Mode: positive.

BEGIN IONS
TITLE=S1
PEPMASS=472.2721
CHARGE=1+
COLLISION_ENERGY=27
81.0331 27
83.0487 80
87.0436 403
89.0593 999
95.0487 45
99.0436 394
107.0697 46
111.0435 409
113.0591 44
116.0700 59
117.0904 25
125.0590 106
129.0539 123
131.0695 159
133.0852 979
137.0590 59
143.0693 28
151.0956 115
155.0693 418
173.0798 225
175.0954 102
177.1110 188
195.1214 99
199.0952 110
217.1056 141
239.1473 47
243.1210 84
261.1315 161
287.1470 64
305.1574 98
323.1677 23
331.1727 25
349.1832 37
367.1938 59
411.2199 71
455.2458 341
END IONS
Ion C20H42NO11+, likely [M+NH4]+ of C20H38O11; structure open. Estimated probability 0.95. Elutes at 0.6 min.
Fragment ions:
  455.2458 C20H39O11+
  411.2199 C18H35O10+
  367.1938 C16H31O9+
  243.1210 C12H19O5+
  239.1473 C10H23O6+
  217.1056 C10H17O5+
  199.0952 C10H15O4+
  195.1214 C8H19O5+
  177.1110 C8H17O4+
  175.0954 C8H15O4+
  173.0798 C8H13O4+
  155.0693 C8H11O3+
  151.0956 C6H15O4+
  137.0590 C8H9O2+
  133.0852 C6H13O3+
  131.0695 C6H11O3+
  129.0539 C6H9O3+
  125.0590 C7H9O2+
  113.0591 C6H9O2+
  111.0435 C6H7O2+
  107.0697 C4H11O3+
  99.0436 C5H7O2+
  95.0487 C6H7O+
  89.0593 C4H9O2+
  87.0436 C4H7O2+
  83.0487 C5H7O+
Chance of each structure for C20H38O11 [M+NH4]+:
  OCCOCCOCCOCCOC1COC2C(OCCOCCOCCO)COC12 (in silico), p=12%
  OCCOCCOCCOCCOC=COC=COCCOCCOCCOCCO (in silico), p=3%
  other, p=85%

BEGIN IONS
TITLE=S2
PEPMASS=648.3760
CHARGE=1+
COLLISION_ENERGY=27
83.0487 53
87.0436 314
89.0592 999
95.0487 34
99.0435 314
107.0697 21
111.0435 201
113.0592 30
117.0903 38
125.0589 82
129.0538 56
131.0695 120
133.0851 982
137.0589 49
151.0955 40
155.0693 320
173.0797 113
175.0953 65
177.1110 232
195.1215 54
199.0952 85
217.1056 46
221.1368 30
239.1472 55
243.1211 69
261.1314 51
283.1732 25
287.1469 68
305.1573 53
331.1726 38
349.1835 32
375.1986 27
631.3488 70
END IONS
Ion C28H58NO15+, likely [M+NH4]+ of C28H54O15; structure open. Estimated probability 0.97. Elutes at 0.6 min.
Fragment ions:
  631.3488 C28H55O15+
  305.1573 C14H25O7+
  287.1469 C14H23O6+
  261.1314 C12H21O6+
  243.1211 C12H19O5+
  239.1472 C10H23O6+
  217.1056 C10H17O5+
  199.0952 C10H15O4+
  195.1215 C8H19O5+
  177.1110 C8H17O4+
  175.0953 C8H15O4+
  173.0797 C8H13O4+
  155.0693 C8H11O3+
  151.0955 C6H15O4+
  137.0589 C8H9O2+
  133.0851 C6H13O3+
  131.0695 C6H11O3+
  129.0538 C6H9O3+
  125.0589 C7H9O2+
  111.0435 C6H7O2+
  99.0435 C5H7O2+
  89.0592 C4H9O2+
  87.0436 C4H7O2+
  83.0487 C5H7O+
Chance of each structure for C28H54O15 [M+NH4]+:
  OCCOCCOCCOCCOCCOCCOC1COC2C(OCCOCCOCCOCCOCCO)COC12 (in silico), p=14%
  other, p=86%

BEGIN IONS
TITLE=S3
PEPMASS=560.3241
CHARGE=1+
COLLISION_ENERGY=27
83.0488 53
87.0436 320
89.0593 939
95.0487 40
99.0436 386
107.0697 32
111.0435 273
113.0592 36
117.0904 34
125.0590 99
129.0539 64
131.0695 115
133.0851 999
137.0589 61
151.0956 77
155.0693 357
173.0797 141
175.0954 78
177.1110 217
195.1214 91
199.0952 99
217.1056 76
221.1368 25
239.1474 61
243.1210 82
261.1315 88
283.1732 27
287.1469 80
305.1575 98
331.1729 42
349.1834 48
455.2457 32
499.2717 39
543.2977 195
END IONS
Ion C24H50NO13+, likely [M+NH4]+ of C24H46O13; structure open. Estimated probability 0.97. Elutes at 0.6 min.
Fragment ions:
  543.2977 C24H47O13+
  305.1575 C14H25O7+
  287.1469 C14H23O6+
  261.1315 C12H21O6+
  243.1210 C12H19O5+
  239.1474 C10H23O6+
  217.1056 C10H17O5+
  199.0952 C10H15O4+
  195.1214 C8H19O5+
  177.1110 C8H17O4+
  175.0954 C8H15O4+
  173.0797 C8H13O4+
  155.0693 C8H11O3+
  151.0956 C6H15O4+
  137.0589 C8H9O2+
  133.0851 C6H13O3+
  131.0695 C6H11O3+
  129.0539 C6H9O3+
  125.0590 C7H9O2+
  111.0435 C6H7O2+
  99.0436 C5H7O2+
  89.0593 C4H9O2+
  87.0436 C4H7O2+
  83.0488 C5H7O+

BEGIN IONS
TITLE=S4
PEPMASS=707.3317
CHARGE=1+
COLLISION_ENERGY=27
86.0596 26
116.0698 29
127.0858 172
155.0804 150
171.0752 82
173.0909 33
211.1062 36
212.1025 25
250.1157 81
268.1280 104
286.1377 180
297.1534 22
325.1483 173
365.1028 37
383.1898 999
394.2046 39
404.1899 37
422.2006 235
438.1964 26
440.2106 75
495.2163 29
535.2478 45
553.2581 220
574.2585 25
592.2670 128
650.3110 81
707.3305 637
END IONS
Formula only (level 4): ion C30H51N4O15+; adduct uncertain. Elutes at 0.6 min.
Fragment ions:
  707.3305 C30H51N4O15+ precursor
  650.3110 C28H48N3O14+
  592.2670 C25H42N3O13+
  440.2106 C18H34NO11+
  422.2006 C18H32NO10+
  286.1377 C12H20N3O5+
  268.1280 C12H18N3O4+
  250.1157 C12H16N3O3+
  171.0752 C7H11N2O3+
  155.0804 C7H11N2O2+
  127.0858 C6H11N2O+

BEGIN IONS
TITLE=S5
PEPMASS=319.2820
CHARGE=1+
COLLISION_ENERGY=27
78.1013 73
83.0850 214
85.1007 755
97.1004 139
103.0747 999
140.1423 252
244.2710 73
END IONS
Ion C18H39O4+, likely [M+H]+ of C18H38O4; structure open. Class: Organooxygen compounds. Estimated probability 0.94. Elutes at 0.5 min.
Fragment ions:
  103.0747 C5H11O2+
  97.1004 C7H13+
  85.1007 C6H13+
  83.0850 C6H11+
Chance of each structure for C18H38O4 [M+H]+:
  1-[2-[2-(2-methoxyethoxy)ethoxy]ethoxy]undecane, CCCCCCCCCCCOCCOCCOCCOC, p=11%
  other, p=89%

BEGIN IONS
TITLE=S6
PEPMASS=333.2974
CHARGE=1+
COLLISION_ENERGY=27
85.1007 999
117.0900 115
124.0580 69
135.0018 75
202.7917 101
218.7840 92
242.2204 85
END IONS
Unknown. Elutes at 0.1 min.

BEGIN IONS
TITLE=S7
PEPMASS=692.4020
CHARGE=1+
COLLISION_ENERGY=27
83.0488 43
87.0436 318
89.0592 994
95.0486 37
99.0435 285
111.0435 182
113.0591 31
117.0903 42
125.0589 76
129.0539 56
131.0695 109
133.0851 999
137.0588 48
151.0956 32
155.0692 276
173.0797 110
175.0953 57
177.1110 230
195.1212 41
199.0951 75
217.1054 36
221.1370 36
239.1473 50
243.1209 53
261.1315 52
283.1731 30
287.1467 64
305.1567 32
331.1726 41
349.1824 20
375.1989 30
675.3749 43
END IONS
Ion C30H62NO16+, likely [M+NH4]+ of C30H58O16; structure open. Estimated probability 0.98. Elutes at 0.6 min.
Fragment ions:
  675.3749 C30H59O16+
  331.1726 C16H27O7+
  287.1467 C14H23O6+
  261.1315 C12H21O6+
  243.1209 C12H19O5+
  239.1473 C10H23O6+
  199.0951 C10H15O4+
  195.1212 C8H19O5+
  177.1110 C8H17O4+
  175.0953 C8H15O4+
  173.0797 C8H13O4+
  155.0692 C8H11O3+
  137.0588 C8H9O2+
  133.0851 C6H13O3+
  131.0695 C6H11O3+
  129.0539 C6H9O3+
  125.0589 C7H9O2+
  117.0903 C6H13O2+
  111.0435 C6H7O2+
  99.0435 C5H7O2+
  89.0592 C4H9O2+
  87.0436 C4H7O2+
  83.0488 C5H7O+

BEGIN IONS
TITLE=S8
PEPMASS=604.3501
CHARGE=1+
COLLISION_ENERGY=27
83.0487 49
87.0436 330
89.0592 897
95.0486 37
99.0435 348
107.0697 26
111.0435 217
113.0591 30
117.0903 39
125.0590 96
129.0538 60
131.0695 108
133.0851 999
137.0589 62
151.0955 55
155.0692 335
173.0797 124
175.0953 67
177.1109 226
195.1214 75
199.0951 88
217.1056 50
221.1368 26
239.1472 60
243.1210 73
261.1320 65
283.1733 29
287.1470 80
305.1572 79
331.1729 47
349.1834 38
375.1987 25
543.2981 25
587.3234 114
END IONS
Ion C26H54NO14+, likely [M+NH4]+ of C26H50O14; structure open. Estimated probability 0.97. Elutes at 0.6 min.
Fragment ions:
  587.3234 C26H51O14+
  331.1729 C16H27O7+
  305.1572 C14H25O7+
  287.1470 C14H23O6+
  261.1320 C12H21O6+
  243.1210 C12H19O5+
  239.1472 C10H23O6+
  217.1056 C10H17O5+
  199.0951 C10H15O4+
  195.1214 C8H19O5+
  177.1109 C8H17O4+
  175.0953 C8H15O4+
  173.0797 C8H13O4+
  155.0692 C8H11O3+
  151.0955 C6H15O4+
  137.0589 C8H9O2+
  133.0851 C6H13O3+
  131.0695 C6H11O3+
  129.0538 C6H9O3+
  125.0590 C7H9O2+
  111.0435 C6H7O2+
  99.0435 C5H7O2+
  89.0592 C4H9O2+
  87.0436 C4H7O2+
  83.0487 C5H7O+

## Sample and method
Organism: Helicoverpa armigera
Acquired on: Thermo Fusion Tribrid Orbitrap
Study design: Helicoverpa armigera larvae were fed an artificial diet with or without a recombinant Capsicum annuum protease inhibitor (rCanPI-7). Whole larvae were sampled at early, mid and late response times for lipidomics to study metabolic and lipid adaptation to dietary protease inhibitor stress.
Material: whole larvae
Treatment: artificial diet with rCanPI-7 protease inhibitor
Medium: artificial diet
Method: positive mode
Time: late response (48 h)
Dataset: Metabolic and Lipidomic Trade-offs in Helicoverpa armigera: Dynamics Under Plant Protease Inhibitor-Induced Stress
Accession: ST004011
